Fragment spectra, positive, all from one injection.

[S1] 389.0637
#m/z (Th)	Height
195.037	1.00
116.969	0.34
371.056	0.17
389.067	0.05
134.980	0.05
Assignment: Unassigned. Eluted at 5.2 min.

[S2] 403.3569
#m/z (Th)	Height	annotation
403.357	1.00	precursor
385.347	0.50	C27H45O+
137.060	0.40	C8H9O2+
319.262	0.08	C21H35O2+
175.113	0.07	C12H15O+
189.128	0.06	C13H17O+
149.095	0.06
301.254	0.06	C21H33O+
161.095	0.06
193.123	0.05	C12H17O2+
315.272	0.05
245.192	0.05	C17H25O+
277.218	0.05	C18H29O2+
291.233	0.05	C19H31O2+
249.183	0.04
179.109	0.04
273.217	0.04
163.111	0.04	C11H15O+
177.127	0.04	C12H17O+
287.239	0.04
231.174	0.03	C16H23O+
207.139	0.03	C13H19O2+
123.081	0.03	C8H11O+
217.157	0.03
347.297	0.03	C23H39O2+
147.115	0.03
119.086	0.03	C9H11+
277.245	0.03
135.081	0.03	C9H11O+
305.251	0.03
71.088	0.03
333.279	0.03	C22H37O2+
171.115	0.02
161.131	0.02
155.182	0.02
133.099	0.02
Assignment: Composition C27H47O2+; not identified further. Eluted at 4.8 min.

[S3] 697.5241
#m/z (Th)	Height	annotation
697.523	1.00	precursor
638.451	0.23	C34H66NNaO6P+
514.459	0.17	C32H61NNaO2+
571.471	0.03
679.528	0.02
637.305	0.01
Assignment: [M+Na]+ of SM 32:1;O2, C37H75N2O6P. Eluted at 5.2 min.

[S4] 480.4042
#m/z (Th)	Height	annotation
463.379	1.00	C29H51O4+
445.367	0.70	C29H49O3+
403.358	0.39	C27H47O2+
480.404	0.30	precursor
385.344	0.17
417.376	0.13	C28H49O2+
167.070	0.13	C9H11O3+
427.356	0.12	C29H47O2+
402.336	0.10	C26H44NO2+
337.345	0.10
399.359	0.09
463.327	0.07
125.060	0.07	C7H9O2+
137.062	0.07
127.039	0.05	C6H7O3+
319.335	0.05	C23H43+
213.129	0.05	C15H17O+
Assignment: Composition C29H54NO4+; not identified further. Eluted at 4.9 min.

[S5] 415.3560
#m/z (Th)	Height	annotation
415.358	1.00	precursor
151.075	0.86	C9H11O2+
177.091	0.24	C11H13O2+
191.106	0.22	C12H15O2+
205.122	0.21	C13H17O2+
165.091	0.04	C10H13O2+
219.136	0.04
Assignment: Composition C28H47O2+; not identified further. Eluted at 5.0 min.
Candidates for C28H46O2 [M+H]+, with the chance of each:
CC(C)=CCCC(C)CCCC(C)CCCC1(C)CCc2cc(O)c(C)c(C)c2O1 8%
CC(C)=CCCC(C)CCCC(C)CCCC1(C)CCc2c(C)c(O)cc(C)c2O1 7%
something else 85%

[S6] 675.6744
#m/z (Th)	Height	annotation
338.342	1.00	C22H44NO+
675.674	0.23	precursor
321.315	0.16	C22H41O+
303.305	0.08	C22H39+
Assignment: Composition C44H87N2O2+; not identified further. Eluted at 4.5 min.

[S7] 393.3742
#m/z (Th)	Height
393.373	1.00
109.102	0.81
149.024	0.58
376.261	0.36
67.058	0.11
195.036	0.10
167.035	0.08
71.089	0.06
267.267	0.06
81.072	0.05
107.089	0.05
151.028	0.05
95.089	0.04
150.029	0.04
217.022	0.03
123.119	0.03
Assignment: Not annotated. Eluted at 4.6 min.

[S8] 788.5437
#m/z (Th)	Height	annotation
788.541	1.00	precursor
184.072	0.12
603.536	0.12	C39H71O4+
448.992	0.03
770.528	0.03
770.572	0.02
449.995	0.02
786.021	0.01
786.085	0.01
647.536	0.01	C37H76O6P+
717.561	0.01
647.493	0.01
771.549	0.01
Assignment: [M+H]+ of PS 36:2, C42H78NO10P (rule-based lipid annotation). Sum composition; the individual chains are not resolved. Eluted at 4.4 min.

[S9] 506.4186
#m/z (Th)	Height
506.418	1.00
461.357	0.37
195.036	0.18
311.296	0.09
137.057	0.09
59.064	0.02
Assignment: Unassigned. Eluted at 4.2 min.

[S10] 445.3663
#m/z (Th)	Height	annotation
445.369	1.00	precursor
139.076	0.18	C8H11O2+
307.300	0.18	C21H39O+
289.290	0.12	C21H37+
427.357	0.11	C29H47O2+
417.374	0.10	C28H49O2+
193.086	0.05	C11H13O3+
165.091	0.04	C10H13O2+
149.133	0.04	C11H17+
163.149	0.04	C12H19+
403.355	0.03
177.091	0.03	C11H13O2+
165.056	0.03	C9H9O3+
399.363	0.03	C28H47O+
385.346	0.03	C27H45O+
135.118	0.03	C10H15+
151.077	0.02
69.073	0.02
137.060	0.02	C8H9O2+
409.345	0.02	C29H45O+
221.118	0.02	C13H17O3+
121.103	0.02
83.088	0.02
95.087	0.02
81.072	0.02
203.107	0.02	C13H15O2+
97.103	0.02
231.138	0.02	C15H19O2+
57.074	0.02
217.122	0.02	C14H17O2+
123.118	0.02
175.112	0.02	C12H15O+
109.103	0.02
111.119	0.01
305.212	0.01	C19H29O3+
93.072	0.01
Assignment: Composition C29H49O3+; not identified further. Eluted at 5.0 min.

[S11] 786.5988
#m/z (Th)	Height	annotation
786.596	1.00	precursor
184.073	0.18	C5H15NO4P+
768.548	0.13
601.519	0.10	C39H69O4+
597.495	0.01
621.312	0.01
627.537	0.01	C41H71O4+
643.291	0.01
Assignment: phosphatidylcholine; PC 36:2; C44H84NO8P; [M+H]+. Sum composition; the individual chains are not resolved. Eluted at 4.7 min.

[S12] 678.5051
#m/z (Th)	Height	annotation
678.504	1.00	precursor
184.073	0.37	C5H15NO4P+
618.178	0.18
676.341	0.02
Assignment: phosphatidylcholine; PC 28:0; C36H72NO8P; [M+H]+. Eluted at 5.3 min.

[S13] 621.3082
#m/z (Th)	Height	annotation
621.311	1.00	precursor
509.184	0.33	C25H35O7P2+
565.248	0.19	C29H43O7P2+
453.122	0.10	C21H27O7P2+
279.115	0.07	C15H20O3P+
223.051	0.06	C11H12O3P+
335.178	0.05	C19H28O3P+
271.206	0.04	C19H27O+
433.155	0.03	C19H31O7P2+
397.060	0.02	C17H19O7P2+
215.143	0.02	C15H19O+
Assignment: Likely formula C33H50O7P2 ([M+H]+, ion C33H51O7P2+). Eluted at 4.9 min.
Candidates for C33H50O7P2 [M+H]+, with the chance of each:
CC(C)(C)c1ccc(OP2OCC3(CO2)COP(=O)(Oc2ccc(C(C)(C)C)cc2C(C)(C)C)OC3)c(C(C)(C)C)c1 30%
CC(C)(C)c1ccc(OP2(=O)OCC3(CO2)COP(=O)(c2ccc(C(C)(C)C)cc2C(C)(C)C)OC3)c(C(C)(C)C)c1 (in silico) 4%
something else 66%

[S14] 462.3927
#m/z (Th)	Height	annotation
444.383	1.00	C29H50NO2+
462.394	0.92	precursor
420.355	0.29
427.358	0.15	C29H47O2+
151.075	0.12	C9H11O2+
203.107	0.11	C13H15O2+
166.086	0.10	C9H12NO2+
165.091	0.10	C10H13O2+
445.368	0.07	C29H49O3+
415.357	0.06	C28H47O2+
177.091	0.04	C11H13O2+
178.086	0.04	C10H12NO2+
Assignment: Composition C29H52NO3+; not identified further. Eluted at 4.4 min.

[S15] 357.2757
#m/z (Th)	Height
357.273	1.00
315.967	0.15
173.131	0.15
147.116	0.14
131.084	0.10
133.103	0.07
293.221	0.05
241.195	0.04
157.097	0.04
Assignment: Unknown. Eluted at 4.3 min.

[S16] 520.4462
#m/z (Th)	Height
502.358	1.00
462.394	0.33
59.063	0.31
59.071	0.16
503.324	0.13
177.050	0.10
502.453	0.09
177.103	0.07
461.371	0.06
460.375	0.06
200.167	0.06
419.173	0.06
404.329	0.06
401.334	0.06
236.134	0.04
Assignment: Unassigned. Eluted at 4.2 min.

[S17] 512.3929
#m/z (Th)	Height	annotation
512.396	1.00	precursor
435.345	0.97	C27H47O4+
407.352	0.69	C26H47O3+
375.323	0.43
495.367	0.40	C29H51O6+
391.355	0.39
417.337	0.34	C27H45O3+
449.360	0.32
125.060	0.24	C7H9O2+
421.370	0.23	C27H49O3+
389.343	0.16	C26H45O2+
335.331	0.15	C23H43O+
399.328	0.13	C27H43O2+
381.340	0.12	C27H43N+•
477.352	0.12
379.353	0.11
373.340	0.11
409.327	0.10
371.331	0.09	C26H43O+
431.350	0.09
363.330	0.08
141.055	0.08	C7H9O3+
165.093	0.07
361.346	0.06	C25H45O+
249.181	0.06
317.321	0.06	C23H41+
323.330	0.05	C22H43O+
357.313	0.05
379.363	0.05
123.080	0.05	C8H11O+
335.291	0.04
351.325	0.04	C23H43O2+
373.354	0.04
149.095	0.04
57.076	0.04
179.108	0.04	C11H15O2+
Assignment: Likely formula C29H50O6 ([M+NH4]+, ion C29H54NO6+). Eluted at 4.9 min.

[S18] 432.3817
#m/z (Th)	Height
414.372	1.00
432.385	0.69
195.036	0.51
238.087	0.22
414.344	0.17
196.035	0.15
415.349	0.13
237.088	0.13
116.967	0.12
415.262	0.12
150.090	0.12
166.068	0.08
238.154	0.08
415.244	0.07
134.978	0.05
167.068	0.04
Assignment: Not annotated. Eluted at 4.5 min.

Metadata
Organism listed for the study: Homo sapiens/Rattus norvegicus
Sample: method: QTOF positive mode
Dataset: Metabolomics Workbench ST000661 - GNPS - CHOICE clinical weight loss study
